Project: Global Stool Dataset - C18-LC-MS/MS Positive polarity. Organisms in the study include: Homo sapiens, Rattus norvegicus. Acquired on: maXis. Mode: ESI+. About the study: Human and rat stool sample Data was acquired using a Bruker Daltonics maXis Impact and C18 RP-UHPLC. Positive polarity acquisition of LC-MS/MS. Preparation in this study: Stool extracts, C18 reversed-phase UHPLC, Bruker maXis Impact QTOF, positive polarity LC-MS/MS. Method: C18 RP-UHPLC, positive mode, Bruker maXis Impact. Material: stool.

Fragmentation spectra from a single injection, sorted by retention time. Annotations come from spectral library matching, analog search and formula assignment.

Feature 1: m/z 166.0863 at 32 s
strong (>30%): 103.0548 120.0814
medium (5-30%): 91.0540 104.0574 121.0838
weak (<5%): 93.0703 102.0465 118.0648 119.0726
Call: The ion is C9H12NO2+. Estimated probability 1.00.

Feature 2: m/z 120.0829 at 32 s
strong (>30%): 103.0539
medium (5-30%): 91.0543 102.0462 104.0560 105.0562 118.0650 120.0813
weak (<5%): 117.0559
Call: Fragment formulas: 103.0539 C8H7+, 91.0543 C7H7+. The ion is C8H10N+. Estimated probability 0.92.

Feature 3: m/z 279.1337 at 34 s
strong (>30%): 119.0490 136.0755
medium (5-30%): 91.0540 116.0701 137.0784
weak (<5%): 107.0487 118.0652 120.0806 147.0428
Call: [M+H]+ of C14H18N2O4. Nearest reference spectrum tyrosyl-proline, NC(Cc1ccc(O)cc1)C(=O)N1CCCC1C(=O)O; the fit is partial, so an isomer is as likely.

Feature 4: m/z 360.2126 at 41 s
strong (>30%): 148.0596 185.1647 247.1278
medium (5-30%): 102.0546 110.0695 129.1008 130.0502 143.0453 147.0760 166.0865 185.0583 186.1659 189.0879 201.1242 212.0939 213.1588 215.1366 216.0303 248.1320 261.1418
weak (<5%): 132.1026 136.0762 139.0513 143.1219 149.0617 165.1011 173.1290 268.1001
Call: Main product ions: 247.1278 C10H19N2O5+, 213.1588 C11H21N2O2+, 185.1647 C10H21N2O+, 148.0596 C5H10NO4+. C16H30N3O6+; most likely C16H29N3O6 as [M+H]+. No structure assigned. Estimated probability 0.91.
Candidates for C16H29N3O6 [M+H]+, with the chance of each: Leu-Val-Glu, CC(C)CC(N)C(=O)NC(C(=O)NC(CCC(=O)O)C(=O)O)C(C)C (0.07); Ile-Val-Glu, CCC(C)C(N)C(=O)NC(C(=O)NC(CCC(=O)O)C(=O)O)C(C)C (0.05); none of these (0.88)

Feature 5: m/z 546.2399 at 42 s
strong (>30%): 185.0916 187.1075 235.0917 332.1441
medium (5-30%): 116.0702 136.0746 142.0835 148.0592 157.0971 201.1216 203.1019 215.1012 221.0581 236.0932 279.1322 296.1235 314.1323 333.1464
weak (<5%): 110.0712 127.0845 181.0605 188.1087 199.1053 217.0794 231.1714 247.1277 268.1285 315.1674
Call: C22H36N5O11+; most likely C22H35N5O11 as [M+H]+. No structure assigned. Likely class: Polypeptides. Estimated probability 0.95.
Candidates for C22H35N5O11 [M+H]+, with the chance of each: CC(C)C(NC(=O)C(N)CC(=O)O)C(=O)N1CCCC1C(=O)NC(CO)C(=O)NC(CCC(=O)O)C(=O)O (in silico) (0.22); none of these (0.78)

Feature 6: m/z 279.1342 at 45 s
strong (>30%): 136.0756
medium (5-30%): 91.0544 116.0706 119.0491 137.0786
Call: Level 3: C14H18N2O4 | [M+H]+ | tyrosyl-proline or isomer | NC(Cc1ccc(O)cc1)C(=O)N1CCCC1C(=O)O

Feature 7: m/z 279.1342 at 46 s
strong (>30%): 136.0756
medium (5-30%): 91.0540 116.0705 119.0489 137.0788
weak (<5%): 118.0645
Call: Assigned ions: 136.0756 C8H10NO+, 119.0489 C8H7O+, 116.0705 C5H10NO2+. [M+H]+ of C14H18N2O4. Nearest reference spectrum tyrosyl-proline, NC(Cc1ccc(O)cc1)C(=O)N1CCCC1C(=O)O; the fit is partial, so an isomer is as likely. Compound class: Carboxylic acids and derivatives.

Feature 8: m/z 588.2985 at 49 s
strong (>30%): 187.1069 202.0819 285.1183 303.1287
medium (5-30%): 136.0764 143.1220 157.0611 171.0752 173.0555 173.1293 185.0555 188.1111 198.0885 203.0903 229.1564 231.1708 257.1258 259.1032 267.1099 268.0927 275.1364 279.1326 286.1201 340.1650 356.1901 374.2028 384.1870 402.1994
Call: Fragments: 279.1326 C14H19N2O4+, 231.1708 C11H23N2O3+, 187.1069 C8H15N2O3+, 136.0764 C8H10NO+. C24H42N7O10+; most likely C24H41N7O10 as [M+H]+. No structure assigned. Likely class: Carboxylic acids and derivatives. Estimated probability 0.93.

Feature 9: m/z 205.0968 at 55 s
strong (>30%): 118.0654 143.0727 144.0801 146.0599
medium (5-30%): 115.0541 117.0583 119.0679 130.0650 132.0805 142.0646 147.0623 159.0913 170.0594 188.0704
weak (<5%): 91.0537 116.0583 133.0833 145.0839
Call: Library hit: Tryptophan; C11H12N2O2; [M+H]+; [nH]1cc(CC(N)C(=O)O)c2ccccc12.

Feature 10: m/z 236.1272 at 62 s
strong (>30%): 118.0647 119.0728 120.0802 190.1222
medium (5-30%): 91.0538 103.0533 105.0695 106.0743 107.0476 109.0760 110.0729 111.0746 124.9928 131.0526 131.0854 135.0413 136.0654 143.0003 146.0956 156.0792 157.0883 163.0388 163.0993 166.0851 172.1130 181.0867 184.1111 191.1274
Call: C13H18NO3+; most likely C13H17NO3 as [M+H]+. No structure assigned. Estimated probability 0.99.
Candidates for C13H17NO3 [M+H]+, with the chance of each: CC(=O)C(C)NC(Cc1ccccc1)C(=O)O (in silico) (0.14); none of these (0.86)

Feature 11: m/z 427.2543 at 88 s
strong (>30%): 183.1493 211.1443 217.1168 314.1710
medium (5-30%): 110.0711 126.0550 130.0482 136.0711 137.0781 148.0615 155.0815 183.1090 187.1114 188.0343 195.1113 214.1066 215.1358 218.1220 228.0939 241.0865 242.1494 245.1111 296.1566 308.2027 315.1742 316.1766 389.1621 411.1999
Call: C20H35N4O6+; most likely C20H34N4O6 as [M+H]+. No structure assigned. Estimated probability 0.93.
Candidates for C20H34N4O6 [M+H]+, with the chance of each: CCC(C)C(N)C(=O)N1CCCC1C(=O)N1CCCC1C(=O)NC(C(=O)O)C(C)O (in silico) (0.07); CC(C)CC(N)C(=O)N1CCCC1C(=O)N1CCCC1C(=O)NC(C(=O)O)C(C)O (in silico) (0.05); none of these (0.88)

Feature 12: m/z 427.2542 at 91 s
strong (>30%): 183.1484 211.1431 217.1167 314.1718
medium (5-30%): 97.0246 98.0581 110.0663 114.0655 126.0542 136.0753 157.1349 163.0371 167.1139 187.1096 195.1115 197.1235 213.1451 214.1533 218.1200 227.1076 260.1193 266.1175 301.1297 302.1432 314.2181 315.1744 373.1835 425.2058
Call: Peaks explained: 217.1167 C9H17N2O4+, 211.1431 C11H19N2O2+, 195.1115 C10H15N2O2+, 183.1484 C10H19N2O+, 136.0753 C8H10NO+, 126.0542 C6H8NO2+. C20H35N4O6+; most likely C20H34N4O6 as [M+H]+. No structure assigned. Likely class: Polypeptides. Estimated probability 0.93.
Candidates for C20H34N4O6 [M+H]+, with the chance of each: CCC(C)C(N)C(=O)N1CCCC1C(=O)N1CCCC1C(=O)NC(C(=O)O)C(C)O (in silico) (0.08); CC(C)CC(N)C(=O)N1CCCC1C(=O)N1CCCC1C(=O)NC(C(=O)O)C(C)O (in silico) (0.05); none of these (0.87)

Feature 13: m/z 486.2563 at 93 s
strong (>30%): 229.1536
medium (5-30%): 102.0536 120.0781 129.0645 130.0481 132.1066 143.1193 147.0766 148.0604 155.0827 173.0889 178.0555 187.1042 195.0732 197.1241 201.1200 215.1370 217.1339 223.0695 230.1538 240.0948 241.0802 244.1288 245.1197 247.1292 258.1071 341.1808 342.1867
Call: C21H36N5O8+; most likely C21H35N5O8 as [M+H]+. No structure assigned. Estimated probability 0.93.

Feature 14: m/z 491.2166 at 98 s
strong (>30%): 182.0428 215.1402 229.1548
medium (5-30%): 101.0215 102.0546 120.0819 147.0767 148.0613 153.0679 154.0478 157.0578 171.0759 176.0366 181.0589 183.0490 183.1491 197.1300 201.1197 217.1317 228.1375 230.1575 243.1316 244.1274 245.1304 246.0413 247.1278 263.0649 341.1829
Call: C20H35N4O8S+; most likely C20H34N4O8S as [M+H]+. No structure assigned. Likely class: Polypeptides. Estimated probability 0.92.

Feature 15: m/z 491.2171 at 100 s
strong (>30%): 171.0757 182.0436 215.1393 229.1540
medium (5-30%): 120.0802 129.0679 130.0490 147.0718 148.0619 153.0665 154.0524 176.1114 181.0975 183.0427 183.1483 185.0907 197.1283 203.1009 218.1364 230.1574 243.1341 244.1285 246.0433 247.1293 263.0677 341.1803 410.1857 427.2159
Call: C20H35N4O8S+; most likely C20H34N4O8S as [M+H]+. No structure assigned. Estimated probability 0.92.

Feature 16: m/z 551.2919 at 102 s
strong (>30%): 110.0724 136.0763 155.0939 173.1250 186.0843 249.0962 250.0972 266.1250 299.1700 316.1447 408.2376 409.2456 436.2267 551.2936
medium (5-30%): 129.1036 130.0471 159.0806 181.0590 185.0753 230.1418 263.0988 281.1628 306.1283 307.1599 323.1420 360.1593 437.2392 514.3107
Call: Not annotated.

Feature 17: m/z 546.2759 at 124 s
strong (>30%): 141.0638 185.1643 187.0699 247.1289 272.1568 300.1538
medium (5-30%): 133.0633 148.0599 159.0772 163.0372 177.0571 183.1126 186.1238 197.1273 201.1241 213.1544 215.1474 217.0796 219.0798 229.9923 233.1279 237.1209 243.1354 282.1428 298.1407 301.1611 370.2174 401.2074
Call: Not annotated.

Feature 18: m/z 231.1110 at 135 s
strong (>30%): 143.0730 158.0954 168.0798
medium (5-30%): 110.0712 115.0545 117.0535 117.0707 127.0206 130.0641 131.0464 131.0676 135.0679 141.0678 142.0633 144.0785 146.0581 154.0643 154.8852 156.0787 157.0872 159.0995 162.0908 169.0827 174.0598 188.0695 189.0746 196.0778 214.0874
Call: [M+H]+ of C13H14N2O2. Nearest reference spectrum Tetrahydroharman-3-carboxylic acid, C1(C)NC(C(=O)O)Cc2c1[nH]c1ccccc21; the fit is partial, so an isomer is as likely. Belongs to Alkaloids and derivatives / Harmala alkaloids.

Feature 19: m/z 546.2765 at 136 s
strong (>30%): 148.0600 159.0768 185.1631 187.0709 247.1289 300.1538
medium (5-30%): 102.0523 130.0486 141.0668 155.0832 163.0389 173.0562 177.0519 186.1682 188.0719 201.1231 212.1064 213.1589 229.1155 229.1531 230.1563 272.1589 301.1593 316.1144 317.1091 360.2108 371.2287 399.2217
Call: C23H40N5O10+; most likely C23H39N5O10 as [M+H]+. No structure assigned. Estimated probability 0.96.

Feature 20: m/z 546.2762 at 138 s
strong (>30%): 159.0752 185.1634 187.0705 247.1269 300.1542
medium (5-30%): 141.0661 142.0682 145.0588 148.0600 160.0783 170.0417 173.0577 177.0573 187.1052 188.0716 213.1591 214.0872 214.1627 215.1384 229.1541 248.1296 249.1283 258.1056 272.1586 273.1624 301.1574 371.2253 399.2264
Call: Main product ions: 300.1542 C13H22N3O5+, 187.0705 C7H11N2O4+, 159.0752 C6H11N2O3+. C23H40N5O10+; most likely C23H39N5O10 as [M+H]+. No structure assigned. Estimated probability 0.96.

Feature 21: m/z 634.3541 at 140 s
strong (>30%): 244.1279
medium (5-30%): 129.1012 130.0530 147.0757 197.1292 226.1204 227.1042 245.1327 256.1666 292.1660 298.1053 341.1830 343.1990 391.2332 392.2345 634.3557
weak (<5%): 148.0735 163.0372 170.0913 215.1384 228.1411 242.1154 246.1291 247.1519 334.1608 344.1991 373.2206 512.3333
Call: Fragments: 244.1279 C10H18N3O4+, 147.0757 C5H11N2O3+, 129.1012 C6H13N2O+. C30H48N7O8+; most likely C30H47N7O8 as [M+H]+. No structure assigned. Likely class: Carboxylic acids and derivatives. Estimated probability 0.94.
Candidates for C30H47N7O8 [M+H]+, with the chance of each: CC(C)C(NC(=O)C(CCCCN)NC(=O)C(N)Cc1ccc(O)cc1)C(=O)N1CCCC1C(=O)NC(CCC(N)=O)C(=O)O (in silico) (0.21); CC(C)C(NC(=O)C(Cc1ccc(O)cc1)NC(=O)C(N)CCCCN)C(=O)N1CCCC1C(=O)NC(CCC(N)=O)C(=O)O (in silico) (0.04); none of these (0.75)

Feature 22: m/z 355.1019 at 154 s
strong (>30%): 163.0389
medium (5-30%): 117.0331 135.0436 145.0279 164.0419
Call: Main product ions: 163.0389 C9H7O3+, 135.0436 C8H7O2+. [M+H]+, C16H18O9, O=C(C=Cc1ccc(O)c(O)c1)OC1CC(O)(C(=O)O)CC(O)C1O, Chlorogenic Acid [level 2] Could also be Cryptochlorogenic acid (O=C(C=Cc1ccc(O)c(O)c1)OC1C(O)CC(O)(C(=O)O)CC1O).
